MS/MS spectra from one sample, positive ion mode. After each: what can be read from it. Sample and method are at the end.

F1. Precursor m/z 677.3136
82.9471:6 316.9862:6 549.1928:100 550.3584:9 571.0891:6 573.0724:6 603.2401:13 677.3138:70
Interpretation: Unknown. Observed at 6.6 min.

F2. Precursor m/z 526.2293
79.0899:4 85.0287:11[C4H5O2+] 131.0488:27[C9H7O+] 137.0596:85[C8H9O2+] 138.0627:30 139.0175:5 147.0442:11[C9H7O2+] 163.0751:100[C10H11O2+] 175.0750:8[C11H11O2+] 181.0857:14[C10H13O3+] 193.0853:43[C11H13O3+] 216.1161:5 235.7796:5 271.0976:6[C16H15O4+] 312.0686:6 317.1379:18[C18H21O5+] 341.2229:5 507.1856:6
Interpretation: C25H36NO11+; most likely C25H32O11 as [M+NH4]+. No structure assigned. Confidence 0.95. Observed at 4.7 min.
Ranked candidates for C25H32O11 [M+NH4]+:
  4,7'-Epoxy-3'-methoxy-4',5,9,9'-lignanetetrol 9'-glucoside, COc1cc(C2Oc3c(O)cc(CCCO)cc3C2COC2OC(CO)C(O)C(O)C2O)ccc1O 0.06
  COc1cc(C2Oc3cc(CCCO)ccc3OC2COC2OC(CO)C(O)C(O)C2O)ccc1O (in silico) 0.04
  not listed 0.90

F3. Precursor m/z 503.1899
85.0288:7[C4H5O2+] 127.0392:2 137.0595:100[C8H9O2+] 161.0595:21[C10H9O2+] 175.0751:42[C11H11O2+] 187.0749:13[C12H11O2+] 199.0750:11[C13H11O2+] 247.0747:4[C17H11O2+] 251.1056:16[C17H15O2+] 259.0762:3 263.1064:3 279.1011:18[C18H15O3+] 291.1009:17[C19H15O3+] 292.1089:4 295.1325:3 311.1273:43[C19H19O4+] 323.1270:24[C20H19O4+]
Interpretation: The ion is C26H31O10+. Confidence 1.00. Observed at 6.6 min.

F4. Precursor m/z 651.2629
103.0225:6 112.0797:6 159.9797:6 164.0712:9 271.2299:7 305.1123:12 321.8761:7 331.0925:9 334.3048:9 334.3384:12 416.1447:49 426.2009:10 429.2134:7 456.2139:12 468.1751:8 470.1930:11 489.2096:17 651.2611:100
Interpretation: Unassigned. Observed at 4.9 min.

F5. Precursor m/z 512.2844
69.0704:6[C5H9+] 137.0593:10[C8H9O2+] 138.1251:6 147.8770:5 166.1288:5 186.0757:9[C8H12NO4+] 203.1064:6[C13H15O2+] 229.1574:14 247.1671:7 255.1752:26[C18H23O+] 255.1979:6 257.1533:27[C17H21O2+] 280.2494:6 297.1844:45 315.1949:100[C20H27O3+] 333.2060:30[C20H29O4+] 344.8065:7
Interpretation: C26H42NO9+; most likely C26H38O9 as [M+NH4]+. No structure assigned. Confidence 0.94. Observed at 5.0 min.

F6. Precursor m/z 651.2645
82.9271:8 137.0596:10[C8H9O2+] 164.0705:74[C9H10NO2+] 181.0963:17 222.1732:7 305.1129:65[C15H17N2O5+] 334.3839:10 358.1392:13[C18H20N3O5+] 407.1572:8[C18H23N4O7+] 425.1700:34[C23H25N2O6+] 452.1786:12[C21H28N2O9+•] 453.1649:100[C24H25N2O7+] 470.1930:46[C24H28N3O7+] 488.2029:22[C24H30N3O8+] 496.1718:73[C25H26N3O8+] 587.2527:8[C32H35N4O7+] 633.2532:36[C33H37N4O9+] 651.2643:62[C33H39N4O10+ (precursor)]
Interpretation: C33H39N4O10+; most likely C33H38N4O10 as [M+H]+. No structure assigned. Confidence 0.91. Observed at 5.2 min.

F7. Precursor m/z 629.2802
69.0342:9[C4H5O+] 85.0290:43[C4H5O2+] 127.0391:21[C6H7O3+] 145.0490:17[C6H9O4+] 173.1320:19[C13H17+] 187.1480:32[C14H19+] 199.1473:13[C15H19+] 229.1211:9 232.1097:8 241.1581:100[C17H21O+] 245.1171:74[C15H17O3+] 269.1529:65[C18H21O2+] 271.0961:20[C16H15O4+] 287.1635:99[C18H23O3+] 305.1739:92[C18H25O4+] 334.3228:8 407.1712:11[C21H27O8+] 467.2283:18[C24H35O9+]
Interpretation: The ion is C30H45O14+. Class: Organooxygen compounds. Confidence 1.00. Observed at 4.7 min.

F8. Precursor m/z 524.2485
85.0288:12[C4H5O2+] 127.0390:5[C6H7O3+] 131.0488:3 133.0647:37[C9H9O+] 137.0595:100[C8H9O2+] 145.0493:8[C6H9O4+] 147.0803:4[C10H11O+] 149.0593:4[C9H9O2+] 151.0750:7[C9H11O2+] 163.0751:77[C10H11O2+] 177.0909:3 180.0862:4 189.0904:5[C12H13O2+] 203.1059:4[C13H15O2+] 263.1056:3 295.1324:45 327.1584:63[C20H23O4+] 345.1695:7[C20H25O5+]
Interpretation: C26H38NO10+; most likely C26H34O10 as [M+NH4]+. No structure assigned. Confidence 0.97. Observed at 5.2 min.

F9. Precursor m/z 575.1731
64.9192:4 91.9992:4 249.0520:8[C14H10NaO3+] 267.0618:8[C14H12NaO4+] 321.0580:14[C13H14NaO8+] 331.0995:57[C12H20NaO9+] 467.1136:11 510.1258:5 575.1723:100[C26H32NaO13+ (precursor)]
Interpretation: [M+Na]+ of C26H32O13: benzyl 2-neohesperidosyloxy-6-hydroxybenzoate, CC1OC(OC2C(Oc3cccc(O)c3C(=O)OCc3ccccc3)OC(CO)C(O)C2O)C(O)C(O)C1O, or an isomer much like it. Class: Organooxygen compounds. Confidence 0.91. Observed at 4.9 min.
Ranked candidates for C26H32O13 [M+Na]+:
  benzyl 2-neohesperidosyloxy-6-hydroxybenzoate, CC1OC(OC2C(Oc3cccc(O)c3C(=O)OCc3ccccc3)OC(CO)C(O)C2O)C(O)C(O)C1O 0.49
  CC1OC(OC2C(O)C(CO)OC(Oc3cccc(O)c3C(=O)OCc3ccccc3)C2O)C(O)C(O)C1O 0.03
  not listed 0.48

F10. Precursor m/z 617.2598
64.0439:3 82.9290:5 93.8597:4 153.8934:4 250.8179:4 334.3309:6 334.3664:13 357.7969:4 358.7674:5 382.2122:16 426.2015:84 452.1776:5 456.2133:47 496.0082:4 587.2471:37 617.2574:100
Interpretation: No confident match or formula. Observed at 5.7 min.

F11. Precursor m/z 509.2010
70.0293:4 131.0490:45[C9H7O+] 137.0596:32[C8H9O2+] 147.0439:10[C9H7O2+] 149.0594:5[C9H9O2+] 151.0748:10[C9H11O2+] 161.0598:3 162.0676:7 163.0751:100[C10H11O2+] 175.0755:24[C11H11O2+] 179.0700:4[C10H11O3+] 189.0907:4 193.0856:42[C11H13O3+] 207.1021:3 271.0967:5[C16H15O4+] 273.1106:4 299.1253:13 317.1372:17[C18H21O5+]
Interpretation: The ion is C25H33O11+. Confidence 1.00. Observed at 5.9 min.

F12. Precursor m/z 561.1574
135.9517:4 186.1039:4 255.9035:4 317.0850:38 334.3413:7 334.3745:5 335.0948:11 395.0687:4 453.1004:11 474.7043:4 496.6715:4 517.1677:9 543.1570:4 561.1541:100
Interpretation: Not annotated. Observed at 4.9 min.

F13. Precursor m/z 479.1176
303.0495:3 317.0649:100[C16H13O7+] 479.1177:29[C22H23O12+ (precursor)]
Interpretation: The ion is C22H23O12+. Class: Flavonoids. Confidence 0.92. Observed at 4.9 min.

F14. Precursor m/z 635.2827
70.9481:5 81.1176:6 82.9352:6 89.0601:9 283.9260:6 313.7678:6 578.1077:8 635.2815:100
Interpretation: No confident match or formula. Observed at 6.5 min.

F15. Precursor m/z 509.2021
131.0490:48[C9H7O+] 137.0595:24[C8H9O2+] 147.0440:11[C9H7O2+] 149.0595:6[C9H9O2+] 151.0751:9[C9H11O2+] 161.0599:3 162.0672:5 163.0751:100[C10H11O2+] 175.0751:24[C11H11O2+] 179.0700:3 193.0855:39[C11H13O3+] 271.0961:4 273.1124:4 299.1271:10[C18H19O4+] 311.1281:4[C19H19O4+] 317.1378:12[C18H21O5+] 334.3502:2 334.3871:4
Interpretation: The ion is C25H33O11+. Confidence 1.00. Observed at 5.8 min.

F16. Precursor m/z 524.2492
71.0497:12[C4H7O+] 85.0288:20[C4H5O2+] 129.0546:15[C6H9O3+] 137.0595:14[C8H9O2+] 147.0650:6[C6H11O4+] 151.0751:30[C9H11O2+] 163.0751:9[C10H11O2+] 164.0915:8[C6H14NO4+] 175.0751:4[C11H11O2+] 177.0907:9[C11H13O2+] 189.0907:12 255.1013:5 285.1114:7 287.1272:43[C17H19O4+] 313.1427:39[C19H21O4+] 331.1533:100[C19H23O5+] 343.1533:7[C20H23O5+] 367.1535:4
Interpretation: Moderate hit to Icariside E4, COc1cc(C2Oc3c(OC)cc(CCCO)cc3C2CO)ccc1OC1OC(C)C(O)C(O)C1O; C26H34O10 as [M+NH4]+. The formula is firmer than the structure. Belongs to Phenylpropanoids and polyketides / 2-arylbenzofuran flavonoids. Observed at 4.8 min.

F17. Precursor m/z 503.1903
74.9238:4 85.0292:6[C4H5O2+] 137.0596:100[C8H9O2+] 161.0595:21[C10H9O2+] 175.0752:44[C11H11O2+] 187.0752:12[C12H11O2+] 199.0753:10[C13H11O2+] 251.1066:10[C17H15O2+] 263.1073:7[C18H15O2+] 279.1013:28[C18H15O3+] 291.1010:16[C19H15O3+] 311.1277:44[C19H19O4+] 323.1271:29[C20H19O4+] 336.7780:6
Interpretation: The ion is C26H31O10+. Confidence 1.00. Observed at 6.6 min.

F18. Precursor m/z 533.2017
109.0288:5[C6H5O2+] 109.0647:6[C7H9O+] 133.0648:4[C9H9O+] 147.1162:3 151.0756:2 161.0593:28[C10H9O2+] 161.1328:3 175.1114:8[C12H15O+] 189.1271:22[C13H17O+] 202.1000:2 217.1219:100[C14H17O2+] 235.1319:12[C14H19O3+] 334.3932:5 361.1633:24[C20H25O6+] 379.1742:11[C20H27O7+]
Interpretation: The ion is C27H33O11+. Confidence 0.95. Observed at 6.0 min.

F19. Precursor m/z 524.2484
71.0498:10[C4H7O+] 85.0288:25[C4H5O2+] 93.0702:6 129.0545:18[C6H9O3+] 137.0594:17[C8H9O2+] 147.0649:7[C6H11O4+] 151.0748:28[C9H11O2+] 163.0747:12[C10H11O2+] 164.0916:8[C6H14NO4+] 177.0905:10[C11H13O2+] 181.0854:7 189.0909:13 285.1115:7 287.1271:43[C17H19O4+] 313.1421:40[C19H21O4+] 331.1530:100[C19H23O5+] 343.1461:5 367.1544:5
Interpretation: Level 3: C26H34O10 | [M+NH4]+ | Icariside E4 or isomer | COc1cc(C2Oc3c(OC)cc(CCCO)cc3C2CO)ccc1OC1OC(C)C(O)C(O)C1O. Class: Phenylpropanoids and polyketides / 2-arylbenzofuran flavonoids. Observed at 4.8 min.

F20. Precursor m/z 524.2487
85.0288:12[C4H5O2+] 121.0647:3 127.0388:5[C6H7O3+] 133.0646:35[C9H9O+] 137.0595:100[C8H9O2+] 145.0493:8[C6H9O4+] 147.0800:4[C10H11O+] 149.0595:4[C9H9O2+] 151.0750:10[C9H11O2+] 163.0750:78[C10H11O2+] 177.0905:3 180.0862:3 189.0905:5[C12H13O2+] 203.1059:3 263.1057:4[C18H15O2+] 295.1323:44 327.1584:67[C20H23O4+] 345.1690:7[C20H25O5+]
Interpretation: C26H38NO10+; most likely C26H34O10 as [M+NH4]+. No structure assigned. Confidence 0.97. Observed at 5.2 min.

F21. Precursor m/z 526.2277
85.0288:6[C4H5O2+] 127.0386:3 131.0490:25[C9H7O+] 137.0596:25[C8H9O2+] 138.0629:6 145.0491:3 147.0439:4[C9H7O2+] 151.0752:5[C9H11O2+] 163.0751:100[C10H11O2+] 175.0751:11[C11H11O2+] 193.0857:41[C11H13O3+] 271.0969:2 299.1272:8[C18H19O4+] 317.1380:22[C18H21O5+]
Interpretation: C25H36NO11+; most likely C25H32O11 as [M+NH4]+. No structure assigned. Confidence 0.99. Observed at 4.7 min.
Ranked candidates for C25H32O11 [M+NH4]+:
  4,7'-Epoxy-3'-methoxy-4',5,9,9'-lignanetetrol 9'-glucoside, COc1cc(C2Oc3c(O)cc(CCCO)cc3C2COC2OC(CO)C(O)C(O)C2O)ccc1O 0.06
  COc1cc(C2Oc3cc(CCCO)ccc3OC2COC2OC(CO)C(O)C(O)C2O)ccc1O (in silico) 0.04
  not listed 0.90

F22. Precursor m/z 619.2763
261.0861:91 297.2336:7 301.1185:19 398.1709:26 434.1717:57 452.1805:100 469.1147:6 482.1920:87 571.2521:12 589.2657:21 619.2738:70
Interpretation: No confident match or formula. Observed at 6.6 min.

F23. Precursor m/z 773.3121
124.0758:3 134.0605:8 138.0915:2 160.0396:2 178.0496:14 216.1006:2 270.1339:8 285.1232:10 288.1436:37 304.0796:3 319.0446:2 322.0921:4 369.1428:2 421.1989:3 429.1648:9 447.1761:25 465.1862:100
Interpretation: Unassigned. Observed at 5.5 min.

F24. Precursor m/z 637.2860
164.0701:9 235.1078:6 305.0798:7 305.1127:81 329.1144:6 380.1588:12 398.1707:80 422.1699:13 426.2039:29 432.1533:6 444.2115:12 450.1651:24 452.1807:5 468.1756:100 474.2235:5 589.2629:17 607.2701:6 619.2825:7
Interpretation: Unknown. Observed at 5.5 min.

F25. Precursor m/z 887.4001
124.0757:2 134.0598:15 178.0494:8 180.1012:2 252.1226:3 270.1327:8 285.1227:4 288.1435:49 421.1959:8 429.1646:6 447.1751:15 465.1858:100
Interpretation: Not annotated. Observed at 5.0 min.

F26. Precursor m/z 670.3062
71.0496:19[C4H7O+] 85.0288:36[C4H5O2+] 129.0548:20[C6H9O3+] 137.0592:33[C8H9O2+] 147.0651:8[C6H11O4+] 151.0750:8[C9H11O2+] 163.0748:77[C10H11O2+] 164.0913:8[C6H14NO4+] 177.0906:100[C11H13O2+] 195.1016:8[C11H15O3+] 221.1169:50[C13H17O3+] 287.1271:11[C17H19O4+] 305.1130:8 313.1436:9[C19H21O4+] 331.1536:35[C19H23O5+] 343.1534:18[C20H23O5+] 367.1536:10[C22H23O5+] 385.1651:8[C22H25O6+]
Interpretation: C32H48NO14+; most likely C32H44O14 as [M+NH4]+. No structure assigned. Class: 2-arylbenzofuran flavonoids. Confidence 0.99. Observed at 4.7 min.

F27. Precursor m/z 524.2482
71.0497:11[C4H7O+] 85.0288:20[C4H5O2+] 129.0546:15[C6H9O3+] 137.0596:15[C8H9O2+] 147.0648:5[C6H11O4+] 151.0751:29[C9H11O2+] 163.0750:8[C10H11O2+] 164.0917:9[C6H14NO4+] 177.0906:10[C11H13O2+] 189.0908:11 207.1011:4[C12H15O3+] 255.1013:4 285.1119:6 287.1273:42[C17H19O4+] 313.1429:39[C19H21O4+] 331.1533:100[C19H23O5+] 343.1538:5[C20H23O5+] 367.1532:4
Interpretation: [M+NH4]+ of C26H34O10. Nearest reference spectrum Icariside E4, COc1cc(C2Oc3c(OC)cc(CCCO)cc3C2CO)ccc1OC1OC(C)C(O)C(O)C1O; the fit is partial, so an isomer is as likely. (2-arylbenzofuran flavonoids). Observed at 4.8 min.

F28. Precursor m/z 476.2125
57.0342:8[C3H5O+] 61.0291:4 69.0340:5[C4H5O+] 73.0290:18[C3H5O2+] 85.0288:43[C4H5O2+] 91.0392:4 97.0287:25[C5H5O2+] 115.0391:26[C5H7O3+] 127.0389:18[C6H7O3+] 133.0494:39[C5H9O4+] 137.0593:12[C8H9O2+] 145.0495:29[C6H9O4+] 150.0760:5[C5H12NO4+] 163.0599:4[C6H11O5+] 165.0907:100[C10H13O2+] 180.0859:3 241.0705:5[C11H13O6+] 259.0800:3
Interpretation: C21H34NO11+; most likely C21H30O11 as [M+NH4]+. No structure assigned. Class: Organooxygen compounds. Confidence 0.99. Observed at 4.8 min.
Ranked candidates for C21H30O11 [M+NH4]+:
  Gein, C=CCc1ccc(OC2OC(COC3OCC(O)C(O)C3O)C(O)C(O)C2O)c(OC)c1 0.44
  not listed 0.56

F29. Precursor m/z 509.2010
131.0489:44[C9H7O+] 137.0596:25[C8H9O2+] 147.0436:10[C9H7O2+] 149.0592:3 151.0752:10[C9H11O2+] 162.0667:5 163.0750:100[C10H11O2+] 175.0749:17[C11H11O2+] 179.0700:3 193.0856:38[C11H13O3+] 271.0952:4 273.1114:5[C16H17O4+] 283.0965:2 299.1266:9[C18H19O4+] 311.1272:2 317.1380:14[C18H21O5+] 441.2083:3
Interpretation: The ion is C25H33O11+. Confidence 1.00. Observed at 5.8 min.

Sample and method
Sample origin: Thuja occidentalis
Mass spectrometer: Orbitrap Fusion
This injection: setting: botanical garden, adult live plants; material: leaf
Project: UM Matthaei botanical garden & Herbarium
